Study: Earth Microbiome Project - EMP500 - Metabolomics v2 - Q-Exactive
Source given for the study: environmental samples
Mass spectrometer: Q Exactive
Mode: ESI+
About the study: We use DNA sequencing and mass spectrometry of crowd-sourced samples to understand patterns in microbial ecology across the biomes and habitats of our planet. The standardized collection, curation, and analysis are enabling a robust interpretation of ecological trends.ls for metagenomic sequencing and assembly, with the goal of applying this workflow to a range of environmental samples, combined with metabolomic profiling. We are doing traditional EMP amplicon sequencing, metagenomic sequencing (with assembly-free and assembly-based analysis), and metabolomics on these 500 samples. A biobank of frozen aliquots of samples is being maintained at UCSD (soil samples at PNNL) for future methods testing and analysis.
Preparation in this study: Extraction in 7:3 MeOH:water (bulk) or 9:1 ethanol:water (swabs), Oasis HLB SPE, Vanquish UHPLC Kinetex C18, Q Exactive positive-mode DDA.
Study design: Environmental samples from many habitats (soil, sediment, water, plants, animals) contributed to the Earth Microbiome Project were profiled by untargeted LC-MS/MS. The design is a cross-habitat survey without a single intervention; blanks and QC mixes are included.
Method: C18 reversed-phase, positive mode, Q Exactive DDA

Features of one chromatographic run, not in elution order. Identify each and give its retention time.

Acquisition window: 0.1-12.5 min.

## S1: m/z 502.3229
86.0964|100 [C5H12N+]
173.1286|39 [C8H17N2O2+]
199.1801|36 [C11H23N2O+]
201.1234|28 [C9H17N2O3+]
227.1751|13 [C12H23N2O2+]
276.1566|7
296.1956|12
314.2086|6
443.5158|6
458.4107|6
Likely formula C23H43N5O7 ([M+H]+, ion C23H44N5O7+). Estimated probability 0.95. Elutes at 172 s.

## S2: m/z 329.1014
59.9503|5
86.0965|9
110.1041|6
123.0440|12 [C7H7O2+]
137.0233|100 [C7H5O3+]
163.0751|9 [C10H11O2+]
191.0701|8 [C11H11O3+]
265.0865|5 [C17H13O3+]
329.1027|37 [C18H17O6+ (precursor)]
Ion formula probably C18H17O6+. Estimated probability 0.68. Elutes at 169 s.

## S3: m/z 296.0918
52.0638|4
57.9359|4
74.9798|5
250.0856|29 [C16H12NO2+]
278.0808|64 [C17H12NO3+]
296.0918|100 [C17H14NO4+ (precursor)]
The ion is C17H14NO4+. Estimated probability 0.96. Elutes at 188 s.
Possible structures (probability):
  2,3,9,10-Tetrahydroxyberberine, Oc1cc2c(cc1O)-c1cc3ccc(O)c(O)c3c[n+]1CC2 as [M]+ (0.30)
  5,8-dihydroxy-2-(4-methylanilino)naphthalene-1,4-dione, Cc1ccc(NC2=CC(=O)c3c(O)ccc(O)c3C2=O)cc1 as [M+H]+ (0.03)
  other (0.67)

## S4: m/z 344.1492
86.0963|9 [C5H12N+]
123.0439|7 [C7H7O2+]
137.0594|7 [C8H9O2+]
235.0749|27 [C16H11O2+]
263.0702|47 [C17H11O3+]
285.1114|12 [C17H17O4+]
295.0956|16 [C18H15O4+]
313.1077|37 [C18H17O5+]
326.1394|8 [C19H20NO4+]
344.1490|100 [C19H22NO5+ (precursor)]
Likely formula C19H21NO5 ([M+H]+, ion C19H22NO5+). Estimated probability 0.97. Elutes at 158 s.

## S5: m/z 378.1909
74.0603|4
79.0545|5 [C6H7+]
81.0699|19 [C6H9+]
100.0756|5
107.0855|6 [C8H11+]
125.0961|4 [C8H13O+]
168.1382|88 [C10H18NO+]
186.1487|100 [C10H20NO2+]
193.0503|9 [C10H9O4+]
378.1911|36 [C20H28NO6+ (precursor)]
The ion is C20H28NO6+. This ion alone may not settle the call. Estimated probability 0.93. Elutes at 217 s.

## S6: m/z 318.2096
81.0701|38 [C6H9+]
93.0699|26 [C7H9+]
95.0855|28 [C7H11+]
109.1011|19 [C8H13+]
121.1011|24
161.1322|22 [C12H17+]
163.1479|100 [C12H19+]
187.1474|31 [C14H19+]
205.1585|31 [C14H21O+]
301.1826|57 [C16H29O3S+]
Likely formula C16H28O3S ([M+NH4]+, ion C16H32NO3S+). Estimated probability 0.82. Elutes at 230 s.

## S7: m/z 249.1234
144.0806|41 [C10H10N+]
158.0964|75 [C11H12N+]
160.0758|7 [C10H10NO+]
168.0807|22 [C12H10N+]
172.0757|59 [C11H10NO+]
188.0707|16 [C11H10NO2+]
196.0759|11 [C13H10NO+]
214.0861|57 [C13H12NO2+]
231.1137|19 [C13H15N2O2+]
232.0966|100 [C13H14NO3+]
Likely formula C13H16N2O3 ([M+H]+, ion C13H17N2O3+). Estimated probability 0.80. Elutes at 64 s.
Possible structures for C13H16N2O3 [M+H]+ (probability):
  2-amino-3-[2-(2-hydroxyethyl)-1H-indol-3-yl]propanoic acid, NC(Cc1c(CCO)[nH]c2ccccc12)C(=O)O (0.19)
  NC(CC12OCCC1Nc1ccccc12)C(=O)O (0.03)
  NC(CC12CCOC1Nc1ccccc12)C(=O)O (0.03)
  other (0.75)

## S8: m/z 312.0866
118.0649|6 [C8H8N+]
121.0282|15 [C7H5O2+]
146.0599|34 [C9H8NO+]
226.0863|10 [C14H12NO2+]
250.0859|16 [C16H12NO2+]
254.0807|5 [C15H12NO3+]
266.0816|17 [C16H12NO3+]
282.0748|3
294.0758|100 [C17H12NO4+]
312.0863|61 [C17H14NO5+ (precursor)]
The ion is C17H14NO5+. Estimated probability 0.99. Elutes at 143 s.

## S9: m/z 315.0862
121.0647|5 [C8H9O+]
149.0596|5 [C9H9O2+]
163.0386|6 [C9H7O3+]
205.0494|5 [C11H9O4+]
205.0856|14
255.0650|100 [C15H11O4+]
255.1007|7
269.0807|14 [C16H13O4+]
269.1897|5
297.0760|38 [C17H13O5+]
The ion is C17H15O6+. Estimated probability 0.99. Elutes at 227 s.

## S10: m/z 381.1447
137.0232|26 [C7H5O3+]
144.0807|48 [C10H10N+]
156.0807|16 [C11H10N+]
160.0756|5 [C10H10NO+]
168.0808|4 [C12H10N+]
183.0916|16 [C12H11N2+]
202.0861|24 [C12H12NO2+]
229.0970|100 [C13H13N2O2+]
381.1442|6 [C21H21N2O5+ (precursor)]
Likely formula C21H20N2O5 ([M+H]+, ion C21H21N2O5+). Estimated probability 0.92. Elutes at 186 s.

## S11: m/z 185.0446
84.9598|23
86.0965|15
95.0493|5 [C6H7O+]
107.0126|7
123.0442|10 [C7H7O2+]
125.0229|18 [C6H5O3+]
126.0313|33 [C6H6O3+•]
153.0182|100 [C7H5O4+]
171.0282|22 [C7H7O5+]
185.0448|7 [C8H9O5+ (precursor)]
Putatively Methylgallate (C8H8O5, [M+H]+): COC(=O)c1cc(O)c(O)c(O)c1. Class: Benzenoids > Benzene and substituted derivatives. Elutes at 79 s.

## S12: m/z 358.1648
123.0439|6 [C7H7O2+]
151.0757|10 [C9H11O2+]
179.0702|6 [C10H11O3+]
278.0936|65 [C18H14O3+•]
294.0888|8 [C18H14O4+•]
299.1273|7 [C18H19O4+]
309.1120|26 [C19H17O4+]
327.1224|41 [C19H19O5+]
340.1538|9 [C20H22NO4+]
358.1648|100 [C20H24NO5+ (precursor)]
The ion is C20H24NO5+. Estimated probability 1.00. Elutes at 173 s.

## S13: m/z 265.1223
101.0596|8 [C5H9O2+]
107.0490|100 [C7H7O+]
121.0646|26 [C8H9O+]
133.0647|42 [C9H9O+]
165.1386|11
171.0802|17 [C12H11O+]
210.0675|8
236.0832|8
237.0906|10 [C16H13O2+]
265.1246|40 [C18H17O2+ (precursor)]
The ion is C18H17O2+. Estimated probability 1.00. Elutes at 192 s.

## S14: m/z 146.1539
55.0547|4 [C4H7+]
60.0812|25 [C3H10N+]
69.0702|13 [C5H9+]
72.0810|15 [C4H10N+]
84.0809|15 [C5H10N+]
87.0804|5 [C5H11O+]
101.0597|11
113.9636|4
128.0192|5
146.1539|100 [C8H20NO+ (precursor)]
The ion is C8H20NO+. Estimated probability 1.00. Elutes at 20 s.
Possible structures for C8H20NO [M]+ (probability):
  2-hydroxypentyl(trimethyl)azanium, CCCC(O)C[N+](C)(C)C (0.40)
  (3-hydroxy-2-methylbutyl)-trimethylazanium, CC(O)C(C)C[N+](C)(C)C (0.07)
  5-hydroxypentyl(trimethyl)azanium, C[N+](C)(C)CCCCCO (0.04)
  other (0.49)

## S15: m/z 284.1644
91.0542|7 [C7H7+]
119.0496|4 [C8H7O+]
132.1630|3
136.0748|4 [C8H10NO+]
137.0596|40 [C8H9O2+]
148.1118|52 [C10H14N+]
163.8353|3
201.9296|4
284.1645|100 [C18H22NO2+ (precursor)]
The ion is C18H22NO2+. Estimated probability 1.00. Elutes at 163 s.

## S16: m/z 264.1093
99.0441|6 [C5H7O2+]
166.0723|100 [C6H8N5O+]
236.1141|11 [C10H14N5O2+]
264.1091|88 [C11H14N5O3+ (precursor)]
Likely formula C11H13N5O3 ([M+H]+, ion C11H14N5O3+). Estimated probability 0.87. Elutes at 23 s.

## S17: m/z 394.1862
100.0756|3 [C5H10NO+]
124.0757|4 [C7H10NO+]
140.1068|7 [C8H14NO+]
166.1226|11 [C10H16NO+]
167.1297|3
184.1330|37 [C10H18NO2+]
202.1435|67 [C10H20NO3+]
358.1645|23 [C20H24NO5+]
376.1750|32 [C20H26NO6+]
394.1857|100 [C20H28NO7+ (precursor)]
Likely formula C20H27NO7 ([M+H]+, ion C20H28NO7+). Estimated probability 0.92. Elutes at 166 s.

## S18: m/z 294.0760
238.0862|12 [C15H12NO2+]
248.0705|9 [C16H10NO2+]
266.0810|100 [C16H12NO3+]
294.0758|91 [C17H12NO4+ (precursor)]
The ion is C17H12NO4+. Estimated probability 0.99. Elutes at 207 s.

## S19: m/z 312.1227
121.0279|3 [C7H5O2+]
137.0596|4 [C8H9O2+]
146.0597|8 [C9H8NO+]
149.0593|7 [C9H9O2+]
164.0704|55 [C9H10NO2+]
176.0701|4 [C10H10NO2+]
250.0850|4
266.0818|5 [C16H12NO3+]
294.0758|26
312.1219|100 [C18H18NO4+ (precursor)]
Likely formula C18H17NO4 ([M+H]+, ion C18H18NO4+). Class: Protoberberine alkaloids and derivatives. Estimated probability 0.93. Elutes at 153 s.
Possible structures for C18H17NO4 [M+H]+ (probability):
  Oc1cc2c(cc1O)C1Cc3ccc4c(c3CN1CC2)OCO4 (in silico) (0.13)
  Oc1cc2c(cc1O)C1Cc3cc4c(cc3CN1CC2)OCO4 (in silico) (0.06)
  other (0.81)

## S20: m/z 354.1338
81.0700|9
135.0441|12 [C8H7O2+]
163.0391|8 [C9H7O3+]
176.0710|14 [C10H10NO2+]
247.0751|22 [C17H11O2+]
275.0700|71 [C18H11O3+]
305.0801|32 [C19H13O4+]
323.0920|18 [C19H15O5+]
336.1233|14 [C20H18NO4+]
354.1337|100 [C20H20NO5+ (precursor)]
C20H19NO5, [M+H]+: Chelidonine or an isomer (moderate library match). CN1Cc2c(ccc3c2OCO3)C2C(O)Cc3cc4c(cc3C21)OCO4. Elutes at 204 s.

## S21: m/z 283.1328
107.0491|85 [C7H7O+]
121.0648|13 [C8H9O+]
123.0439|71 [C7H7O2+]
133.0648|18 [C9H9O+]
149.0596|23 [C9H9O2+]
159.0803|25 [C11H11O+]
163.0758|18 [C10H11O2+]
175.0747|13 [C11H11O2+]
241.0970|16
283.1319|100 [C18H19O3+ (precursor)]
The ion is C18H19O3+. Estimated probability 0.99. Elutes at 189 s.

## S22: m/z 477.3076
72.0810|100 [C4H10N+]
86.0965|72 [C5H12N+]
156.0799|6 [C11H10N+]
166.0864|17 [C9H12NO2+]
171.1486|7 [C9H19N2O+]
179.1557|6
185.1644|51 [C10H21N2O+]
213.1600|68 [C11H21N2O2+]
265.1541|32 [C14H21N2O3+]
284.2371|6 [C20H30N+]
Likely formula C25H40N4O5 ([M+H]+, ion C25H41N4O5+). Class: Polypeptides. Estimated probability 0.98. Elutes at 204 s.
Possible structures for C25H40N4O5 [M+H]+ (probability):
  CCC(C)C(N)C(=O)NC(C(=O)NC(C(=O)NC(Cc1ccccc1)C(=O)O)C(C)C)C(C)C (in silico) (0.19)
  CC(C)CC(N)C(=O)NC(C(=O)NC(C(=O)NC(Cc1ccccc1)C(=O)O)C(C)C)C(C)C (in silico) (0.03)
  other (0.78)

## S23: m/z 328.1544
86.0966|5 [C5H12N+]
129.9879|4
151.0756|6 [C9H11O2+]
164.0704|66 [C9H10NO2+]
178.0859|28 [C10H12NO2+]
328.1538|100 [C19H22NO4+ (precursor)]
The ion is C19H22NO4+. Estimated probability 1.00. Elutes at 167 s.

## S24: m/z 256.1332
107.0490|100 [C7H7O+]
145.0645|43 [C10H9O+]
148.0759|5 [C9H10NO+]
232.9276|4
239.1062|32 [C16H15O2+]
250.9378|6
256.1328|71 [C16H18NO2+ (precursor)]
The ion is C16H18NO2+. Class: Isoquinolines and derivatives. Estimated probability 1.00. Elutes at 125 s.

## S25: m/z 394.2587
138.0913|16 [C8H12NO+]
164.0706|6 [C9H10NO2+]
166.0862|27 [C9H12NO2+]
180.1020|5 [C10H14NO2+]
208.0968|5 [C11H14NO3+]
226.1077|3 [C11H16NO4+]
238.1066|2
256.1177|65 [C12H18NO5+]
394.2587|100 [C22H36NO5+ (precursor)]
Ion formula probably C22H36NO5+. Estimated probability 0.76. Elutes at 198 s.

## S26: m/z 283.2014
70.0654|24 [C4H8N+]
82.0652|89 [C5H8N+]
84.0808|100 [C5H10N+]
112.0870|11
130.0863|26 [C6H12NO2+]
147.0439|34 [C9H7O2+]
148.0474|34
219.1855|33 [C14H23N2+]
237.1959|64 [C14H25N2O+]
283.2016|66 [C15H27N2O3+ (precursor)]
The ion is C15H27N2O3+. Estimated probability 0.91. Elutes at 180 s.

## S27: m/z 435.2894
105.0698|32 [C8H9+]
119.0853|39 [C9H11+]
131.0854|41 [C10H11+]
145.1010|69
159.1167|34 [C12H15+]
173.1323|100 [C13H17+]
175.1479|55 [C13H19+]
187.1478|90 [C14H19+]
199.1477|38 [C15H19+]
435.2889|70 [C29H39O3+ (precursor)]
The ion is C29H39O3+. Estimated probability 0.99. Elutes at 220 s.

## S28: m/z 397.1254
187.0361|7 [C9H8NaO3+]
201.0509|6
202.0597|100 [C10H11NaO3+•]
218.0550|6
240.0587|5
369.0634|6
397.1265|74 [C20H22NaO7+ (precursor)]
Likely formula C20H22O7 ([M+Na]+, ion C20H22NaO7+). Estimated probability 0.94. Elutes at 208 s.
Possible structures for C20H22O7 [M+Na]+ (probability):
  COc1cc(C(=O)C(CO)Oc2ccc(C=CCO)cc2OC)ccc1O (in silico) (0.20)
  other (0.80)

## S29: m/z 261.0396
84.0808|1
86.0963|2
120.0808|2
171.0440|18 [C11H7O2+]
186.0311|4
199.0388|46 [C12H7O3+]
214.0259|1
215.0338|3 [C12H7O4+]
243.0288|12 [C13H7O5+]
261.0392|100 [C13H9O6+ (precursor)]
The ion is C13H9O6+. Estimated probability 0.95. Elutes at 188 s.

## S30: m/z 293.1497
84.0808|100 [C5H10N+]
164.0704|26 [C9H10NO2+]
229.1340|12 [C14H17N2O+]
247.1440|25 [C14H19N2O2+]
Likely formula C15H20N2O4 ([M+H]+, ion C15H21N2O4+). Estimated probability 0.92. Elutes at 160 s.

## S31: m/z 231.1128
72.0810|100 [C4H10N+]
86.0964|10
130.0652|12 [C9H8N+]
144.0806|6 [C10H10N+]
146.0599|11 [C9H8NO+]
158.0964|54 [C11H12N+]
168.0809|11 [C12H10N+]
188.0707|18 [C11H10NO2+]
214.0860|12 [C13H12NO2+]
231.1129|9 [C13H15N2O2+ (precursor)]
The ion is C13H15N2O2+. Estimated probability 0.97. Elutes at 65 s.

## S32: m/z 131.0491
71.9296|5
72.9373|8
87.0043|8
90.9478|3
95.0489|3
103.0542|100 [C8H7+]
107.9505|7
113.9637|4
125.9610|8
131.0491|43 [C9H7O+ (precursor)]
[M+H-H2O]+, C9H8O2, O=C(O)C=Cc1ccccc1, Cinnamic acid [level 2]. Elutes at 187 s.

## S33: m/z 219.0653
133.0646|8 [C9H9O+]
145.0647|7 [C10H9O+]
149.0596|30 [C9H9O2+]
163.0752|10 [C10H11O2+]
165.0180|7
173.0595|17 [C11H9O2+]
191.0337|15 [C10H7O4+]
191.0700|17 [C11H11O3+]
201.0543|86 [C12H9O3+]
219.0651|100 [C12H11O4+ (precursor)]
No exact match. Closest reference: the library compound, Cc1oc(=O)c2c(O)cc(O)c(C=O)c2c1C ([M+H]+ 235.0601), shifted by -15.9949 (-O). That gives C12H10O4 ([M+H]+). Reads as one oxygen fewer (a deoxy form). The link is tentative. Elutes at 167 s.

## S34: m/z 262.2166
81.0698|8 [C6H9+]
120.0110|7
141.1273|7 [C9H17O+]
173.1077|14
174.8588|6
244.2058|95 [C17H26N+]
262.2158|100 [C17H28NO+ (precursor)]
Likely formula C17H27NO ([M+H]+, ion C17H28NO+). Estimated probability 0.79. Elutes at 193 s.
Possible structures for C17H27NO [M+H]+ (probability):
  CCCCCC(O)C=CCNCCc1ccccc1 (0.17)
  other (0.83)

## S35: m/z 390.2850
72.0446|5 [C3H6NO+]
73.9112|4
156.1382|32 [C9H18NO+]
174.1486|100 [C9H20NO2+]
372.2711|8
390.2852|11 [C20H40NO6+ (precursor)]
Best formula C20H39NO6 as [M+H]+; not identified further. Elutes at 217 s.
